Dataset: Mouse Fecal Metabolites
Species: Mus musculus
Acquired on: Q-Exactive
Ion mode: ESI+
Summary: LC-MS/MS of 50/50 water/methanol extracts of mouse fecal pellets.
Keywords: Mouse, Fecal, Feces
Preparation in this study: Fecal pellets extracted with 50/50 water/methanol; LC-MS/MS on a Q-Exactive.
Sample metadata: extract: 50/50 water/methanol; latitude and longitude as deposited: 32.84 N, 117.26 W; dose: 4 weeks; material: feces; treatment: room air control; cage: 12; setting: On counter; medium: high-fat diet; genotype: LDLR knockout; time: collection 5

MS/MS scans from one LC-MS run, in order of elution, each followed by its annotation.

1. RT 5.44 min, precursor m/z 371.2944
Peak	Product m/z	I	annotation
1	355.2630	999	C24H35O2+ (CH4 lost)
2	371.2971	788	precursor
3	95.0855	522	C7H11+
4	81.0700	493	C6H9+
5	161.1323	487	C12H17+
6	147.1169	423	C11H15+
7	107.0855	410	C8H11+
8	135.1169	401	C10H15+
9	159.1168	394	C12H15+
10	121.1013	367	C9H13+
11	109.1013	355	C8H13+
12	133.1013	323	C10H13+
13	149.1324	316	C11H17+
14	85.0284	297	C4H5O2+
15	119.0857	285	C9H11+
16	215.1793	280	C16H23+
17	93.0698	272	C7H9+
18	175.1483	253	C13H19+
19	145.1012	244	C11H13+
20	173.1327	244	C13H17+
21	105.0700	210	C8H9+
22	337.2506	206	C24H33O+ (CH6O lost)
23	149.0961	202	C10H13O+
24	235.1690	195	C15H23O2+
25	261.1838	188	C17H25O2+
26	67.0546	175	C5H7+
27	201.1639	166	C15H21+
28	211.1487	164	C16H19+
29	187.1481	162	C14H19+
30	163.1480	161	C12H19+
31	185.1327	151	C14H17+
32	131.0857	150	C10H11+
33	213.1638	148	C16H21+
34	189.1643	142	C14H21+
35	177.1277	137	C12H17O+
36	83.0857	137	C6H11+
-> The ion is C25H39O2+. Class: Steroids and steroid derivatives. Confidence 1.00.

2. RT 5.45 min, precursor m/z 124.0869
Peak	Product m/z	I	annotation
1	124.0870	999	precursor
2	55.0547	171	C4H7+ (C2H3N3 lost)
3	81.0700	167
4	83.0604	120	C4H7N2+ (C2H3N lost)
5	69.0701	114	C5H9+ (CHN3 lost)
6	83.0493	66
7	82.0526	62
8	97.1011	58
9	79.0551	56
10	107.0604	53	C6H7N2+ (NH3 lost)
11	84.0446	52
12	107.0855	51
13	64.9275	46
14	83.0855	44
15	67.0550	40	C5H7+ (CH3N3 lost)
16	55.0187	37
17	80.0503	36	C5H6N+ (CH4N2 lost)
18	96.0453	35
19	56.0504	31	C3H6N+ (C3H4N2 lost)
20	84.9605	31
21	97.0771	30	C5H9N2+ (HCN lost)
22	97.0658	28
23	81.0456	26	C4H5N2+ (C2H5N lost)
24	84.0560	13	C3H6N3+ (C3H4 lost)
25	68.0501	11	C4H6N+ (C2H4N2 lost)
26	69.0341	10
27	85.0767	10	C4H9N2+ (C2HN lost)
28	105.0707	10
29	95.0864	10
30	54.0345	10	C3H4N+ (C3H6N2 lost)
31	95.0501	9
32	70.0658	9	C4H8N+ (C2H2N2 lost)
33	79.0184	9
34	57.0706	8	C4H9+ (C2HN3 lost)
35	82.0738	8
36	81.0152	8
-> The ion is C6H10N3+. Confidence 0.99.

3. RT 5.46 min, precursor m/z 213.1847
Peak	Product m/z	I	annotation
1	177.1638	999	C13H21+ (2 H2O lost)
2	69.0701	923	C5H9+
3	97.1011	821	C7H13+
4	95.0854	714	C7H11+
5	83.0856	688	C6H11+
6	121.1012	647
7	57.0703	566	C4H9+
8	81.0700	543	C6H9+
9	135.1170	468	C10H15+ (C3H10O2 lost)
10	107.0855	422	C8H11+
11	55.0547	412	C4H7+
12	71.0857	385	C5H11+
13	195.1745	376	C13H23O+ (H2O lost)
14	97.0648	358	C6H9O+
15	93.0698	351	C7H9+
16	125.0963	288	C8H13O+ (C5H12O lost)
17	139.1119	263	C9H15O+ (C4H10O lost)
18	109.1012	242	C8H13+
19	111.0804	241	C7H11O+
20	111.1181	219	C8H15+
21	178.1669	196
22	85.1012	195	C6H13+
23	67.0545	169	C5H7+
24	79.0544	121	C6H7+
25	123.1168	112	C9H15+ (C4H10O2 lost)
26	88.0757	100
27	85.0647	95	C5H9O+
28	115.0753	92	C6H11O2+ (C7H14 lost)
29	122.1046	91
30	149.1345	87
31	196.1784	83
32	96.0889	83
33	99.0805	80	C6H11O+
34	98.1056	76
35	153.1292	72
36	57.0343	68	C3H5O+
-> The ion is C13H25O2+. Confidence 1.00.
Chance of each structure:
- 0.04 13-Hydroxytridecanoic acid, O=C(O)CCCCCCCCCCCCO as [M+H-H2O]+
- 0.04 delta-Tridecalactone, CCCCCCCCC1CCCC(=O)O1 as [M+H]+
- 0.03 8-hydroxytridecanoic acid, CCCCCC(O)CCCCCCC(=O)O as [M+H-H2O]+
- 0.89 other

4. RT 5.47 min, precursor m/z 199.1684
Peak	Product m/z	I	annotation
1	83.0856	999	C6H11+
2	163.1480	917	C12H19+ (2 H2O lost)
3	69.0702	820	C5H9+
4	97.1011	707	C7H13+
5	55.0547	543	C4H7+
6	107.0855	515	C8H11+ (C4H12O2 lost)
7	74.0966	481
8	81.0700	464	C6H9+
9	57.0703	387	C4H9+
10	95.0854	343	C7H11+
11	181.1587	325	C12H21O+ (H2O lost)
12	121.1027	321
13	93.0699	263	C7H9+
14	97.0648	248	C6H9O+
15	71.0857	227	C5H11+
16	125.0962	209	C8H13O+ (C4H10O lost)
17	111.0805	196	C7H11O+ (C5H12O lost)
18	131.9743	168
19	100.0756	164
20	109.1012	163	C8H13+ (C4H10O2 lost)
21	135.1171	156	C10H15+ (C2H8O2 lost)
22	164.1520	147
23	67.0545	127	C5H7+
24	139.1118	106	C9H15O+ (C3H8O lost)
25	123.1182	100
26	85.1012	97	C6H13+
27	85.0648	83	C5H9O+
28	79.0544	80	C6H7+
29	71.0501	80	C4H7O+
30	149.9868	69
31	111.1181	68	C8H15+ (C4H8O2 lost)
32	84.0890	68
33	83.0492	67	C5H7O+
34	115.0767	65
35	177.9822	62
36	128.9521	59
-> The ion is C12H23O2+. Confidence 1.00.
Chance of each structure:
- 0.30 5-Dodecanolide, CCCCCCCC1CCCC(=O)O1 as [M+H]+
- 0.03 3-hydroxylauric acid, CCCCCCCCCC(O)CC(=O)O as [M+H-H2O]+
- 0.67 other

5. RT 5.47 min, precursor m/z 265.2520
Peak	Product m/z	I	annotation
1	265.2520	999	precursor
2	69.0702	612	C5H9+
3	95.0854	609	C7H11+
4	247.2416	544	C18H31+ (H2O lost)
5	97.1011	531	C7H13+
6	83.0856	512	C6H11+
7	81.0700	508	C6H9+
8	121.1012	423	C9H13+
9	135.1169	416	C10H15+
10	109.1012	390	C8H13+
11	67.0545	273	C5H7+
12	149.1325	269	C11H17+
13	55.0547	247	C4H7+
14	57.0703	232	C4H9+
15	111.1168	227	C8H15+
16	107.0855	205	C8H11+
17	93.0698	188	C7H9+
18	123.1168	183	C9H15+
19	163.1479	169	C12H19+
20	71.0858	142	C5H11+
21	248.2449	138
22	177.1637	117	C13H21+ (C5H12O lost)
23	137.1326	101	C10H17+
24	97.0648	100	C6H9O+
25	79.0543	84	C6H7+
26	151.1482	84	C11H19+
27	85.1012	84	C6H13+
28	111.0804	76	C7H11O+
29	191.1794	75	C14H23+ (C4H10O lost)
30	165.1638	65	C12H21+
31	71.0494	56	C4H7O+
32	96.0887	55
33	85.0648	54	C5H9O+
34	99.0804	54	C6H11O+
35	136.1203	51
36	125.1324	46	C9H17+
-> The ion is C18H33O+. Class: Fatty Acyls. Confidence 1.00.

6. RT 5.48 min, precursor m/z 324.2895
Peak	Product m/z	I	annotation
1	57.0703	999	C4H9+
2	71.0857	953	C5H11+
3	247.2414	880	C18H31+ (C2H7NO2 lost)
4	265.2518	786	C18H33O+ (C2H5NO lost)
5	83.0855	759	C6H11+
6	69.0701	696	C5H9+
7	97.1011	671	C7H13+
8	135.1168	642	C10H15+
9	85.1011	636	C6H13+
10	95.0854	631	C7H11+
11	149.1324	565	C11H17+
12	81.0699	564	C6H9+
13	121.1011	533	C9H13+
14	109.1011	418	C8H13+
15	163.1479	381	C12H19+
16	107.0854	352	C8H11+
17	139.1118	348	C9H15O+
18	125.0961	334	C8H13O+
19	153.1273	320	C10H17O+
20	97.0647	300	C6H9O+
21	111.1168	294	C8H15+
22	177.1637	279	C13H21+
23	111.0804	265	C7H11O+
24	93.0697	257	C7H9+
25	167.1428	249	C11H19O+
26	123.1167	238	C9H15+
27	55.0546	231	C4H7+
28	191.1793	208	C14H23+
29	248.2447	194
30	67.0545	194	C5H7+
31	266.2551	189
32	181.1585	180
33	283.2622	174
34	129.0910	153
35	115.0753	153
36	195.1745	143	C13H23O+
-> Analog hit: FA 18:1 amide | [M+H]+ | delta +42.0106 | +C2H2O. (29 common, 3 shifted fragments) That gives C20H37NO2 ([M+H]+). Likely change: an acetyl group added. The formula is firmer than the structure.

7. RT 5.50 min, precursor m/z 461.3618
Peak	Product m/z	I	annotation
1	165.0910	999	C10H13O2+
2	81.0699	113	C6H9+
3	205.1223	103	C13H17O2+
4	166.0943	98
5	95.0855	93	C7H11+
6	149.0961	78	C10H13O+
7	109.1012	69	C8H13+
8	163.1116	56	C11H15O+
9	177.0910	55	C11H13O2+
10	69.0702	49	C5H9+
11	123.1169	48	C9H15+
12	191.1065	46	C12H15O2+
13	443.3520	45	C29H47O3+ (H2O lost)
14	426.3494	35
15	83.0856	31
16	97.1012	29
17	444.3580	27
18	137.1328	26
19	447.3462	26
20	119.0857	24
21	57.0703	23
22	107.0853	23
23	67.0545	21
-> The ion is C29H49O4+. Confidence 1.00.

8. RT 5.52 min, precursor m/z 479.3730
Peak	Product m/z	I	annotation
1	165.0910	999	C10H13O2+
2	205.1223	109	C13H17O2+
3	166.0943	106
4	81.0699	97	C6H9+
5	95.0855	82	C7H11+
6	149.0961	72	C10H13O+
7	109.1011	69	C8H13+
8	443.3524	66	C29H47O3+ (2 H2O lost)
9	177.0909	58	C11H13O2+
10	444.3562	51
11	163.1116	48	C11H15O+
12	126.0220	47
13	69.0701	47	C5H9+
14	123.1168	46	C9H15+
15	191.1065	35
16	83.0864	32
17	387.2882	32
18	447.3460	30
19	104.1070	28
20	57.0703	28
21	425.3426	26
22	97.1022	26
23	135.1172	24
24	337.2517	23
25	426.3468	23
26	137.1325	22
27	119.0857	22
28	462.2675	21
29	388.3005	21
30	164.0855	20
-> Likely formula C29H50O5 ([M+H]+, ion C29H51O5+). Class: Prenol lipids. Confidence 0.95.
Chance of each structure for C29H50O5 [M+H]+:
- 0.30 Cc1c(C)c2c(c(C)c1O)CCC(C)(CCCC(C)CCCC(C)(O)CCC(O)C(C)(C)O)O2
- 0.13 Cc1c(C)c2c(c(C)c1O)CCC(C)(CCCC(CO)CCCC(CO)CCCC(C)CO)O2
- 0.07 CCC(O)C(O)CCC(C)(O)CCCC(C)CCCC1(C)CCc2c(C)c(O)c(C)c(C)c2O1
- 0.50 other

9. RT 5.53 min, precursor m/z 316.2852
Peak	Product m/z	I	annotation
1	299.2571	999	C18H35O3+ (NH3 lost)
2	81.0700	490	C6H9+
3	71.0857	451	C5H11+
4	95.0854	439	C7H11+
5	57.0703	430	C4H9+
6	83.0856	392	C6H11+
7	109.1013	385	C8H13+
8	97.1012	367	C7H13+
9	69.0702	338	C5H9+
10	141.1275	331	C9H17O+
11	263.2360	262	C18H31O+ (2 H2O + NH3 lost)
12	123.1169	257	C9H15+
13	67.0546	221	C5H7+
14	107.0855	209	C8H11+
15	111.1168	209	C8H15+
16	121.1013	208	C9H13+
17	300.2601	204
18	245.2254	193	C18H29+ (H9NO3 lost)
19	147.1171	189	C11H15+
20	119.0857	174	C9H11+
21	271.2050	174
22	281.2474	169	C18H33O2+ (H2O + NH3 lost)
23	85.1012	151	C6H13+
24	265.2522	145
25	247.2415	141
26	55.0547	129	C4H7+
27	105.0702	127	C8H9+
28	133.1012	125	C10H13+
29	299.2076	123
30	253.1949	111
31	149.0964	110	C10H13O+
32	149.1325	108	C11H17+
33	93.0707	107	C7H9+
34	283.2665	103
35	145.1031	102
36	135.1186	95
-> Likely formula C18H34O3 ([M+NH4]+, ion C18H38NO3+). Confidence 0.97.
Chance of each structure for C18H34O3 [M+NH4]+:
- 0.08 10-Oxooctadecanoic acid, CCCCCCCCC(=O)CCCCCCCCC(=O)O
- 0.05 13-oxo-octadecanoic acid, CCCCCC(=O)CCCCCCCCCCCC(=O)O
- 0.05 9-Oxooctadecanoic acid, CCCCCCCCCC(=O)CCCCCCCC(=O)O
- 0.05 12-Oxooctadecanoic acid, CCCCCCC(=O)CCCCCCCCCCC(=O)O
- 0.04 8-oxo-octadecanoic acid, CCCCCCCCCCC(=O)CCCCCCC(=O)O
- 0.73 other

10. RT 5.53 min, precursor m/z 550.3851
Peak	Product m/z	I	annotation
1	184.0734	999	C5H15NO4P+
2	104.1070	750	C5H14NO+
3	86.0965	180	C5H12N+
4	112.1122	92	C7H14N+
5	550.3871	89	precursor
6	60.0811	51	C3H10N+
7	125.0000	46	C2H6O4P+
8	185.0771	42
9	367.3196	27
10	105.1104	22
-> LPC 20:1, C28H56NO7P, [M+H]+; lysophosphatidylcholine by its class-specific fragments.

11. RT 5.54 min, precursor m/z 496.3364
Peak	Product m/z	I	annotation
1	184.0735	999	C5H15NO4P+
2	104.1070	809	C5H14NO+
3	86.0965	166	C5H12N+
4	496.3399	132	precursor
5	165.0909	72	C10H13O2+
6	462.2674	64
7	126.0221	61
8	337.2521	60	C17H38O4P+
9	125.0001	60	C2H6O4P+
10	87.0441	55	C4H7O2+
11	185.0771	54
12	60.0812	51	C3H10N+
13	478.3300	44	C24H49NO6P+ (H2O lost)
14	105.1104	43
15	89.0595	28
16	319.2414	28
17	57.0703	28
18	71.0857	26
19	355.3228	24
20	103.0389	24
21	95.0855	24
22	81.0701	21
23	209.1320	21
-> Fragments are those of a lysophosphatidylcholine. Mass fits LPC 16:0, C24H50NO7P, as [M+H]+.

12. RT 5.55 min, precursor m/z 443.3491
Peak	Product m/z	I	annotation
1	165.0910	999	C10H13O2+
2	179.0702	525	C10H11O3+
3	149.0961	241	C10H13O+
4	95.0855	136	C7H11+
5	205.1225	117	C13H17O2+
6	81.0700	117	C6H9+
7	109.1012	85	C8H13+
8	166.0947	81
9	180.0735	69
10	121.1027	62
11	177.0916	58	C11H13O2+
12	123.1184	56
13	69.0701	53	C5H9+
14	83.0863	44	C6H11+
15	97.1022	43	C7H13+
16	191.1095	37
17	57.0707	36
18	189.1303	36
19	187.1151	35
20	107.0866	32
21	137.1342	32
22	67.0551	31
23	71.0862	31
24	55.0550	27
25	135.1179	27
26	199.0748	25
27	219.1406	25
28	149.1339	24
29	163.1129	21
30	175.1129	21
-> The ion is C29H47O3+. Class: Prenol lipids. Confidence 1.00.
Chance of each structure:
- 0.14 13'-carboxy-alpha-tocopherol, Cc1c(C)c2c(c(C)c1O)CCC(C)(CCCC(C)CCCC(C)CCCC(C)C(=O)O)O2 as [M+H-H2O]+
- 0.13 CC(C)=CCCC(C)=CCCC(C)=CCCC(C)(O)CCc1c(C)c(O)c(C)c(C)c1O as [M+H]+
- 0.73 other

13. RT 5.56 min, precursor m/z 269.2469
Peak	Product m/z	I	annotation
1	69.0702	999	C5H9+
2	81.0700	853	C6H9+
3	95.0855	851	C7H11+
4	83.0856	814	C6H11+
5	57.0703	792	C4H9+
6	97.1012	714	C7H13+
7	135.1169	692	C10H15+
8	121.1013	654	C9H13+
9	219.2107	640	C16H27+ (CH6O2 lost)
10	109.1012	512	C8H13+
11	71.0857	468	C5H11+
12	149.1324	439
13	107.0855	372	C8H11+
14	237.2209	364	C16H29O+ (CH4O lost)
15	123.1169	346	C9H15+
16	67.0545	337	C5H7+
17	111.1170	318	C8H15+
18	55.0546	310	C4H7+
19	93.0699	302	C7H9+
20	163.1479	259
21	97.0649	247	C6H9O+
22	137.1329	233	C10H17+
23	85.1021	231	C6H13+
24	220.2143	170
25	125.0961	152	C8H13O+
26	79.0551	141	C6H7+
27	111.0817	141	C7H11O+
28	85.0657	139	C5H9O+
29	177.1663	122
30	57.0344	108	C3H5O+
31	99.0814	96	C6H11O+
32	153.1293	93
33	181.1618	92
34	71.0499	83	C4H7O+
35	238.2269	77
36	70.0737	59
-> The ion is C17H33O2+. Confidence 1.00.

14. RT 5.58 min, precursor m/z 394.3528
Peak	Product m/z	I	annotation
1	89.0597	999
2	195.1229	911	C8H19O5+
3	133.0860	510
4	57.0703	455	C4H9+
5	71.0858	449	C5H11+
6	337.1822	281
7	85.1012	279	C6H13+
8	377.3266	177	C21H45O5+ (NH3 lost)
9	355.1925	171
10	177.1122	113
11	107.0703	101	C4H11O3+
12	335.1729	97
13	196.1262	94
14	151.0986	75
15	184.0735	64
16	378.3300	55
17	371.1877	54
18	90.0630	45
19	353.1837	37
20	271.1243	33
21	99.1179	32
22	95.0864	32
23	113.0974	29
24	109.1025	28
25	195.0987	27
26	86.0973	27
27	69.0706	25
28	81.0707	25
29	134.0909	25
30	121.1023	24
31	86.1053	23
32	113.1336	23
33	264.2711	22
34	83.0861	21
35	149.0250	21
-> Likely formula C21H44O5 ([M+NH4]+, ion C21H48NO5+). Class: Organooxygen compounds. Confidence 0.97.
Chance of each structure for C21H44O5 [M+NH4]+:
- 0.30 2-[2-[2-(2-tridecoxyethoxy)ethoxy]ethoxy]ethanol, CCCCCCCCCCCCCOCCOCCOCCOCCO
- 0.05 2-[2-[2-[2-(11-methyldodecoxy)ethoxy]ethoxy]ethoxy]ethanol, CC(C)CCCCCCCCCCOCCOCCOCCOCCO
- 0.65 other

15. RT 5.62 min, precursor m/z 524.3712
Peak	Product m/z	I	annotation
1	184.0736	999	C5H15NO4P+
2	104.1070	795	C5H14NO+
3	89.0597	232
4	86.0965	171	C5H12N+
5	133.0861	153
6	524.3727	96	precursor
7	341.3049	81	C21H41O3+
8	327.2013	64
9	185.0770	60
10	125.0000	56	C2H6O4P+
11	60.0812	50	C3H10N+
12	71.0858	49	C5H11+
13	88.0393	47	C3H6NO2+
14	57.0704	42	C4H9+
15	177.1122	39
16	105.1103	39
17	506.3611	38
18	155.0104	30
19	85.1011	29
20	95.0854	23
-> Level 3: LPC 18:0 | C26H54NO7P | [M+H]+.

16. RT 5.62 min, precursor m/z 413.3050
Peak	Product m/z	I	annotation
1	413.3054	999	precursor
2	277.2156	327	C18H29O2+
3	119.0857	196	C9H11+
4	135.1170	177	C10H15+
5	95.0855	148	C7H11+
6	367.2996	120	C26H39O+ (CH2O2 lost)
7	81.0700	116	C6H9+
8	161.0960	112	C11H13O+
9	395.2949	110	C27H39O2+ (H2O lost)
10	121.1013	102	C9H13+
11	175.1120	88	C12H15O+
12	109.1013	86	C8H13+
13	107.0856	84	C8H11+
14	97.0649	79	C6H9O+
15	278.2193	75
16	173.0963	75	C12H13O+
17	149.1326	62	C11H17+
18	97.1012	59	C7H13+
19	93.0699	59	C7H9+
20	149.0963	58	C10H13O+
21	163.1117	57	C11H15O+
22	133.1013	46	C10H13+
23	147.0807	39	C10H11O+
24	161.1323	39	C12H17+
25	396.2974	39
26	147.1170	38	C11H15+
27	368.3026	38
28	123.1171	37	C9H15+
29	195.1411	37
30	83.0856	36	C6H11+
31	69.0702	35	C5H9+
32	177.1277	35	C12H17O+
33	157.1013	35	C12H13+
34	145.1033	33
35	159.1170	33	C12H15+
36	163.1482	30	C12H19+
-> Likely formula C27H40O3 ([M+H]+, ion C27H41O3+). Class: Steroids and steroid derivatives. Confidence 0.95.
Chance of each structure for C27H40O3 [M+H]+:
- 0.15 CC(CCCC(C)C1CCC2C3C=CC4=CC(=O)CCC4(C)C3CCC12C)C(=O)O (in silico)
- 0.04 COC(=O)CCCCC(C)C1CCC2C3C=CC4=CC(=O)CCC4(C)C3CCC12C
- 0.81 other

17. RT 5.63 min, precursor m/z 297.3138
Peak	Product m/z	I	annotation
1	57.0704	999	C4H9+
2	69.0702	957	C5H9+
3	71.0859	791	C5H11+
4	83.0857	783	C6H11+
5	97.1013	764	C7H13+
6	85.1013	472	C6H13+
7	111.1170	435	C8H15+
8	55.0548	332	C4H7+
9	81.0701	231	C6H9+
10	253.1953	217
11	95.0855	190	C7H11+
12	109.1011	133	C8H13+
13	125.1342	132
14	67.0546	99	C5H7+
15	145.1012	92
16	121.1017	82
17	123.1183	81
18	107.0866	71
19	159.1189	69
20	84.0898	67
21	141.1296	65
22	70.0742	63
23	99.1178	60	C7H15+
24	135.1186	60
25	93.0709	58
26	98.1057	58
27	211.1514	57
28	72.0898	55
29	245.2296	52
30	86.1054	49
31	197.1357	47
32	149.1344	46
33	133.1026	45
34	58.0739	37
35	263.2401	28
36	147.1181	27
-> The ion is C20H41O+. Confidence 1.00.
Chance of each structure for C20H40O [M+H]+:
- 0.30 phytol, CC(=CCO)CCCC(C)CCCC(C)CCCC(C)C
- 0.70 other

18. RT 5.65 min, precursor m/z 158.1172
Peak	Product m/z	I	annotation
1	112.1122	999	C7H14N+ (CH2O2 lost)
2	86.0965	500	C5H12N+ (C3H4O2 lost)
3	131.9745	226
4	87.0553	211
5	56.0500	198	C3H6N+
6	102.0550	180	C4H8NO2+ (C4H8 lost)
7	158.1175	151	precursor
8	69.0702	124	C5H9+ (C3H7NO2 lost)
9	149.9850	117
10	113.9639	114
11	113.1155	89
12	117.9597	87
13	130.1228	70	C7H16NO+ (CO lost)
14	70.0654	69	C4H8N+ (C4H8O2 lost)
15	112.0756	64	C6H10NO+ (C2H6O lost)
16	100.0757	60	C5H10NO+ (C3H6O lost)
17	138.0682	57
18	72.0811	56	C4H10N+ (C4H6O2 lost)
19	59.0613	55
20	114.1277	53	C7H16N+ (CO2 lost)
21	120.0557	48
22	133.0635	47
23	135.9836	44
24	71.0614	39
25	66.0347	37
26	115.9808	35
27	135.9720	34
28	100.1130	31
29	99.0562	31
30	136.9787	30
31	87.1007	29
32	132.0577	28
33	146.9632	27
34	118.0412	26
35	114.0925	23
36	72.9377	20
-> The ion is C8H16NO2+. Confidence 0.99.
